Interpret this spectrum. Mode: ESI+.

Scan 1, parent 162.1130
  58.0658:51 C3H8N+
  59.0611:54
  70.0658:100 C4H8N+ (C3H8O3 lost)
  74.0607:81 C3H8NO+ (C4H8O2 lost)
  86.0604:59 C4H8NO+ (C3H8O2 lost)
  87.0560:82
  88.0763:58 C4H10NO+ (C3H6O2 lost)
  102.0917:50 C5H12NO+ (C2H4O2 lost)
  116.0710:58 C5H10NO2+ (C2H6O lost)
  162.1130:78 precursor
Call: Composition C7H16NO3+; not identified further. Observed at 0.6 min.

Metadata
Source given for the study: chemicals
Mass spectrometer: Q Exactive Plus
Study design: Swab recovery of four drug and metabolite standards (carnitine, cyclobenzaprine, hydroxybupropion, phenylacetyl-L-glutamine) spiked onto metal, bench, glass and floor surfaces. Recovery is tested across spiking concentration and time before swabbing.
Run details: setting: Metal surface; time: 2880 min; material: hydroxybupropion; dose: 0.01 uM
Study: Swabbing Project Massive Documents data
